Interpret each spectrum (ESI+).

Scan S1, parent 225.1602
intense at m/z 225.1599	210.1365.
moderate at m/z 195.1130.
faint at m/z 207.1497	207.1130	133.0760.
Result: Best ion formula, uncertain: C12H21N2O2+. Retention 0.7 min.
Fragment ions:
m/z 195.1130 C10H15N2O2+ (C2H6 lost)
m/z 207.1497 C12H19N2O+ (H2O lost)
m/z 210.1365 C11H18N2O2+•
m/z 225.1599 C12H21N2O2+ (precursor)

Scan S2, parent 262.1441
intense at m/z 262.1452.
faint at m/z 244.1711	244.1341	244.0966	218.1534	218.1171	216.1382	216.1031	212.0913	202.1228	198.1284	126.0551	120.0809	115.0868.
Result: The ion is C15H20NO3+. Retention 0.7 min.
Fragment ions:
m/z 120.0809 C8H10N+
m/z 126.0551 C6H8NO2+
m/z 198.1284 C14H16N+ (CH2O2 + H2O lost)
m/z 202.1228 C13H16NO+ (C2H4O2 lost)
m/z 216.1031 C13H14NO2+ (C2H6O lost)
m/z 216.1382 C14H18NO+ (CH2O2 lost)
m/z 218.1171 C13H16NO2+ (C2H4O lost)
m/z 218.1534 C14H20NO+ (CO2 lost)
m/z 244.1341 C15H18NO2+ (H2O lost)
m/z 262.1452 C15H20NO3+ (precursor)

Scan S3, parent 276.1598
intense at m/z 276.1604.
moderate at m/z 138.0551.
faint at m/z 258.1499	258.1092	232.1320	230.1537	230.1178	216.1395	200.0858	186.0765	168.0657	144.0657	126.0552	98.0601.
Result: The ion is C16H22NO3+. Retention 0.7 min.
Fragment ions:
m/z 98.0601 C5H8NO+
m/z 126.0552 C6H8NO2+
m/z 138.0551 C7H8NO2+
m/z 144.0657 C6H10NO3+
m/z 168.0657 C8H10NO3+
m/z 230.1178 C14H16NO2+ (C2H6O lost)
m/z 230.1537 C15H20NO+ (CH2O2 lost)
m/z 258.1499 C16H20NO2+ (H2O lost)
m/z 276.1604 C16H22NO3+ (precursor)

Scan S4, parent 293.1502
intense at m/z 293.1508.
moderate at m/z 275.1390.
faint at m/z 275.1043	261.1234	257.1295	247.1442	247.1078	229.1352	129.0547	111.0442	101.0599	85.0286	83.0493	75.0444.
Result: The ion is C15H21N2O4+. Retention 0.7 min.
Fragment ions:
m/z 75.0444 C3H7O2+
m/z 83.0493 C5H7O+
m/z 85.0286 C4H5O2+
m/z 101.0599 C5H9O2+
m/z 111.0442 C6H7O2+
m/z 129.0547 C6H9O3+
m/z 247.1078 C13H15N2O3+ (C2H6O lost)
m/z 247.1442 C14H19N2O2+ (CH2O2 lost)
m/z 257.1295 C15H17N2O2+ (2 H2O lost)
m/z 261.1234 C14H17N2O3+ (CH4O lost)
m/z 275.1390 C15H19N2O3+ (H2O lost)
m/z 293.1508 C15H21N2O4+ (precursor)

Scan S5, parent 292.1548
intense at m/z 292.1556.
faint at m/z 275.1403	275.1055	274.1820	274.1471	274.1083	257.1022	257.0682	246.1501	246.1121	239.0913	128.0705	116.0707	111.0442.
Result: The ion is C16H22NO4+. Retention 0.7 min.
Chance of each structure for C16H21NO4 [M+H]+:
10% 4-cyano-4-(3,4-dimethoxyphenyl)-5-methylhexanoic acid, COc1ccc(C(C#N)(CCC(=O)O)C(C)C)cc1OC
90% something else
Fragment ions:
m/z 111.0442 C6H7O2+
m/z 116.0707 C5H10NO2+
m/z 128.0705 C6H10NO2+
m/z 246.1121 C14H16NO3+ (C2H6O lost)
m/z 246.1501 C15H20NO2+ (CH2O2 lost)
m/z 292.1556 C16H22NO4+ (precursor)

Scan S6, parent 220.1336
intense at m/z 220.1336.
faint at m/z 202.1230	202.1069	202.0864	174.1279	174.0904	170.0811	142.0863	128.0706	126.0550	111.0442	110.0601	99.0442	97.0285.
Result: The ion is C13H18NO2+. Retention 0.7 min.
Fragment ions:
m/z 97.0285 C5H5O2+
m/z 99.0442 C5H7O2+
m/z 110.0601 C6H8NO+
m/z 111.0442 C6H7O2+
m/z 126.0550 C6H8NO2+ (C7H10 lost)
m/z 128.0706 C6H10NO2+ (C7H8 lost)
m/z 142.0863 C7H12NO2+ (C6H6 lost)
m/z 174.1279 C12H16N+ (CH2O2 lost)
m/z 202.1230 C13H16NO+ (H2O lost)
m/z 220.1336 C13H18NO2+ (precursor)

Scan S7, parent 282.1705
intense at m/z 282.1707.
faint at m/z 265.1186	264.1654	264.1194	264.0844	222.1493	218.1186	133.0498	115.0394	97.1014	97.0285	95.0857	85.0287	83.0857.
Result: The ion is C15H24NO4+. Retention 0.8 min.
Fragment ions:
m/z 83.0857 C6H11+
m/z 85.0287 C4H5O2+
m/z 95.0857 C7H11+
m/z 97.0285 C5H5O2+
m/z 97.1014 C7H13+
m/z 115.0394 C5H7O3+
m/z 133.0498 C5H9O4+
m/z 218.1186 C13H16NO2+ (C2H8O2 lost)
m/z 222.1493 C13H20NO2+ (C2H4O2 lost)
m/z 282.1707 C15H24NO4+ (precursor)

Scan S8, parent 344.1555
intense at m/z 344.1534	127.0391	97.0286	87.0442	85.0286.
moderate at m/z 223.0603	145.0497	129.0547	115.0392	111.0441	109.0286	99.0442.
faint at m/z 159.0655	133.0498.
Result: C12H26NO10+; most likely C12H22O10 as [M+NH4]+. No structure assigned. Class: Organooxygen compounds. Retention 0.8 min.
Fragment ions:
m/z 85.0286 C4H5O2+
m/z 87.0442 C4H7O2+
m/z 97.0286 C5H5O2+
m/z 99.0442 C5H7O2+
m/z 109.0286 C6H5O2+
m/z 111.0441 C6H7O2+
m/z 115.0392 C5H7O3+
m/z 127.0391 C6H7O3+
m/z 129.0547 C6H9O3+
m/z 133.0498 C5H9O4+
m/z 145.0497 C6H9O4+
m/z 159.0655 C7H11O4+
m/z 344.1534 C12H26NO10+ (precursor)

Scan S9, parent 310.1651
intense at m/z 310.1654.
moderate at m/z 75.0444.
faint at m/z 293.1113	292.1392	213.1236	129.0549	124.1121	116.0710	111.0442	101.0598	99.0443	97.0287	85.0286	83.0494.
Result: The ion is C16H24NO5+. Retention 0.8 min.
Fragment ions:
m/z 75.0444 C3H7O2+
m/z 83.0494 C5H7O+
m/z 85.0286 C4H5O2+
m/z 97.0287 C5H5O2+
m/z 99.0443 C5H7O2+
m/z 101.0598 C5H9O2+
m/z 111.0442 C6H7O2+
m/z 116.0710 C5H10NO2+
m/z 124.1121 C8H14N+
m/z 129.0549 C6H9O3+
m/z 310.1654 C16H24NO5+ (precursor)

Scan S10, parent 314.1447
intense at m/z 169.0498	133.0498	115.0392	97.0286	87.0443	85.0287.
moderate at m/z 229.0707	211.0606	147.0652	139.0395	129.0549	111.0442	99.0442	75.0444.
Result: C11H24NO9+; most likely C11H20O9 as [M+NH4]+. No structure assigned. Class: Organooxygen compounds. Retention 0.8 min.
Fragment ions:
m/z 75.0444 C3H7O2+
m/z 85.0287 C4H5O2+
m/z 87.0443 C4H7O2+
m/z 97.0286 C5H5O2+
m/z 99.0442 C5H7O2+
m/z 111.0442 C6H7O2+
m/z 115.0392 C5H7O3+
m/z 129.0549 C6H9O3+
m/z 133.0498 C5H9O4+
m/z 139.0395 C7H7O3+
m/z 147.0652 C6H11O4+
m/z 169.0498 C8H9O4+
m/z 211.0606 C10H11O5+
m/z 229.0707 C10H13O6+ (CH11NO3 lost)

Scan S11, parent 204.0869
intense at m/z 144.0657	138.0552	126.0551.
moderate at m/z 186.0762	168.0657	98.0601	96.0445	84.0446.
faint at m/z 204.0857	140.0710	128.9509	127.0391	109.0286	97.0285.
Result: The ion is C8H14NO5+. Retention 0.8 min.
Fragment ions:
m/z 84.0446 C4H6NO+
m/z 96.0445 C5H6NO+
m/z 97.0285 C5H5O2+
m/z 98.0601 C5H8NO+
m/z 109.0286 C6H5O2+ (C2H9NO3 lost)
m/z 126.0551 C6H8NO2+ (C2H6O3 lost)
m/z 127.0391 C6H7O3+ (C2H7NO2 lost)
m/z 138.0552 C7H8NO2+ (CH6O3 lost)
m/z 140.0710 C7H10NO2+ (CH2O2 + H2O lost)
m/z 144.0657 C6H10NO3+ (C2H4O2 lost)
m/z 168.0657 C8H10NO3+ (2 H2O lost)
m/z 186.0762 C8H12NO4+ (H2O lost)
m/z 204.0857 C8H14NO5+ (precursor)

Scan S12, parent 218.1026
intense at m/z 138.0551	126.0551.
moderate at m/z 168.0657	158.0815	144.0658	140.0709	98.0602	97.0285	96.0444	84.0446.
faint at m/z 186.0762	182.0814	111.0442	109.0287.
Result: The ion is C9H16NO5+. Retention 0.9 min.
Fragment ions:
m/z 84.0446 C4H6NO+
m/z 96.0444 C5H6NO+
m/z 97.0285 C5H5O2+
m/z 98.0602 C5H8NO+
m/z 109.0287 C6H5O2+
m/z 111.0442 C6H7O2+
m/z 126.0551 C6H8NO2+ (C3H8O3 lost)
m/z 138.0551 C7H8NO2+ (C2H8O3 lost)
m/z 140.0709 C7H10NO2+ (C2H6O3 lost)
m/z 144.0658 C6H10NO3+ (C3H6O2 lost)
m/z 158.0815 C7H12NO3+ (C2H4O2 lost)
m/z 168.0657 C8H10NO3+ (CH6O2 lost)
m/z 182.0814 C9H12NO3+ (2 H2O lost)
m/z 186.0762 C8H12NO4+ (CH4O lost)

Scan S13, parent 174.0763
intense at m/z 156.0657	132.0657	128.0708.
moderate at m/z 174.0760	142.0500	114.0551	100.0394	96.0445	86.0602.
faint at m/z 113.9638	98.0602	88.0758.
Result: C7H12NO4+; most likely C7H11NO4 as [M+H]+. No structure assigned. Class: Carboxylic acids and derivatives. Retention 0.9 min.
Fragment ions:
m/z 86.0602 C4H8NO+ (C3H4O3 lost)
m/z 88.0758 C4H10NO+ (C3H2O3 lost)
m/z 96.0445 C5H6NO+ (C2H6O3 lost)
m/z 98.0602 C5H8NO+ (C2H4O3 lost)
m/z 100.0394 C4H6NO2+ (C3H6O2 lost)
m/z 114.0551 C5H8NO2+ (C2H4O2 lost)
m/z 128.0708 C6H10NO2+ (CH2O2 lost)
m/z 132.0657 C5H10NO3+ (C2H2O lost)
m/z 142.0500 C6H8NO3+ (CH4O lost)
m/z 156.0657 C7H10NO3+ (H2O lost)
m/z 174.0760 C7H12NO4+ (precursor)

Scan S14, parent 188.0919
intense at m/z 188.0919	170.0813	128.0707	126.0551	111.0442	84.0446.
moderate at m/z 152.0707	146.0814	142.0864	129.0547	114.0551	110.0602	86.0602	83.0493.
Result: The ion is C8H14NO4+. Class: Organooxygen compounds. Retention 0.9 min.
Fragment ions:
m/z 83.0493 C5H7O+
m/z 84.0446 C4H6NO+
m/z 86.0602 C4H8NO+
m/z 110.0602 C6H8NO+ (C2H6O3 lost)
m/z 111.0442 C6H7O2+ (C2H7NO2 lost)
m/z 114.0551 C5H8NO2+ (C3H6O2 lost)
m/z 126.0551 C6H8NO2+ (C2H6O2 lost)
m/z 128.0707 C6H10NO2+ (C2H4O2 lost)
m/z 129.0547 C6H9O3+ (C2H5NO lost)
m/z 142.0864 C7H12NO2+ (CH2O2 lost)
m/z 146.0814 C6H12NO3+ (C2H2O lost)
m/z 152.0707 C8H10NO2+ (2 H2O lost)
m/z 170.0813 C8H12NO3+ (H2O lost)
m/z 188.0919 C8H14NO4+ (precursor)

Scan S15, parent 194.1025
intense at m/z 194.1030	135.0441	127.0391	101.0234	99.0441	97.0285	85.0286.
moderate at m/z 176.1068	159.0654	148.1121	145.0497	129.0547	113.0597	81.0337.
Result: C7H16NO5+; most likely C7H12O5 as [M+NH4]+. No structure assigned. Retention 0.9 min.
Fragment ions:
m/z 81.0337 C5H5O+
m/z 85.0286 C4H5O2+
m/z 97.0285 C5H5O2+ (C2H11NO3 lost)
m/z 99.0441 C5H7O2+ (C2H9NO3 lost)
m/z 101.0234 C4H5O3+ (C3H11NO2 lost)
m/z 113.0597 C6H9O2+ (CH7NO3 lost)
m/z 127.0391 C6H7O3+ (CH9NO2 lost)
m/z 129.0547 C6H9O3+ (CH7NO2 lost)
m/z 145.0497 C6H9O4+ (CH7NO lost)
m/z 159.0654 C7H11O4+ (H2O + NH3 lost)
m/z 194.1030 C7H16NO5+ (precursor)

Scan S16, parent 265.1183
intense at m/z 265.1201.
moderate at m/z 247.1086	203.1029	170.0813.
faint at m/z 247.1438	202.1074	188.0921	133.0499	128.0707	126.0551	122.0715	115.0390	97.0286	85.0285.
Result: The ion is C13H17N2O4+. Retention 0.9 min.
Fragment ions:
m/z 85.0285 C4H5O2+
m/z 97.0286 C5H5O2+
m/z 115.0390 C5H7O3+
m/z 126.0551 C6H8NO2+
m/z 128.0707 C6H10NO2+
m/z 133.0499 C5H9O4+
m/z 170.0813 C8H12NO3+ (C5H5NO lost)
m/z 188.0921 C8H14NO4+ (C5H3N lost)
m/z 247.1086 C13H15N2O3+ (H2O lost)
m/z 265.1201 C13H17N2O4+ (precursor)

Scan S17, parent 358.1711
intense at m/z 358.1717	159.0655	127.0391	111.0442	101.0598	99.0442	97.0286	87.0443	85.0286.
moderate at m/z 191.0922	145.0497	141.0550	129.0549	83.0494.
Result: C13H28NO10+; most likely C13H24O10 as [M+NH4]+. No structure assigned. Class: Organooxygen compounds. Retention 1.0 min.
Fragment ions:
m/z 83.0494 C5H7O+
m/z 85.0286 C4H5O2+
m/z 87.0443 C4H7O2+
m/z 97.0286 C5H5O2+
m/z 99.0442 C5H7O2+
m/z 101.0598 C5H9O2+
m/z 111.0442 C6H7O2+
m/z 127.0391 C6H7O3+
m/z 129.0549 C6H9O3+
m/z 141.0550 C7H9O3+
m/z 145.0497 C6H9O4+
m/z 159.0655 C7H11O4+
m/z 191.0922 C8H15O5+
m/z 358.1717 C13H28NO10+ (precursor)

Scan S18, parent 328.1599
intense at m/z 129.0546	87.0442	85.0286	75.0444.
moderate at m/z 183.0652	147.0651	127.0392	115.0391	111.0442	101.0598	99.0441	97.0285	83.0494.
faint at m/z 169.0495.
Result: C12H26NO9+; most likely C12H22O9 as [M+NH4]+. No structure assigned. Class: Organooxygen compounds. Retention 1.0 min.
Fragment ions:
m/z 75.0444 C3H7O2+
m/z 83.0494 C5H7O+
m/z 85.0286 C4H5O2+
m/z 87.0442 C4H7O2+
m/z 97.0285 C5H5O2+
m/z 99.0441 C5H7O2+
m/z 101.0598 C5H9O2+
m/z 111.0442 C6H7O2+
m/z 115.0391 C5H7O3+
m/z 127.0392 C6H7O3+
m/z 129.0546 C6H9O3+
m/z 147.0651 C6H11O4+
m/z 169.0495 C8H9O4+
m/z 183.0652 C9H11O4+

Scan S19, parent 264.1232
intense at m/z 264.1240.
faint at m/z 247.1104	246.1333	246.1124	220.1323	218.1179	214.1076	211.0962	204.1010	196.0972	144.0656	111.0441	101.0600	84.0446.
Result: The ion is C14H18NO4+. Retention 1.0 min.
Fragment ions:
m/z 84.0446 C4H6NO+
m/z 101.0600 C5H9O2+
m/z 111.0441 C6H7O2+
m/z 144.0656 C6H10NO3+
m/z 196.0972 C10H14NO3+ (C4H4O lost)
m/z 211.0962 C11H15O4+ (C3H3N lost)
m/z 214.1076 C10H16NO4+ (C4H2 lost)
m/z 218.1179 C13H16NO2+ (CH2O2 lost)
m/z 246.1124 C14H16NO3+ (H2O lost)
m/z 264.1240 C14H18NO4+ (precursor)

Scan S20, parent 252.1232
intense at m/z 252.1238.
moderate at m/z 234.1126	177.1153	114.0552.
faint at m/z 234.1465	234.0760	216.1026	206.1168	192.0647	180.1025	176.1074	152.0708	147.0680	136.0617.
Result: The ion is C13H18NO4+. Retention 1.0 min.
Fragment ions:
m/z 114.0552 C5H8NO2+
m/z 147.0680 C9H9NO+•
m/z 152.0708 C8H10NO2+
m/z 176.1074 C11H14NO+ (C2H4O3 lost)
m/z 177.1153 C11H15NO+•
m/z 180.1025 C10H14NO2+ (C3H4O2 lost)
m/z 206.1168 C12H16NO2+ (CH2O2 lost)
m/z 216.1026 C13H14NO2+ (2 H2O lost)
m/z 234.1126 C13H16NO3+ (H2O lost)
m/z 252.1238 C13H18NO4+ (precursor)

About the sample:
Source given for the study: environmental samples
Acquired on: Q Exactive
Study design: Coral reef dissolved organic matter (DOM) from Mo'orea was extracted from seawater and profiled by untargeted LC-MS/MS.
Method: Q Exactive LC-MS/MS, PPL extract
Material: seawater DOM (PPL extract)
Setting: coral reef, Mo'orea
Study: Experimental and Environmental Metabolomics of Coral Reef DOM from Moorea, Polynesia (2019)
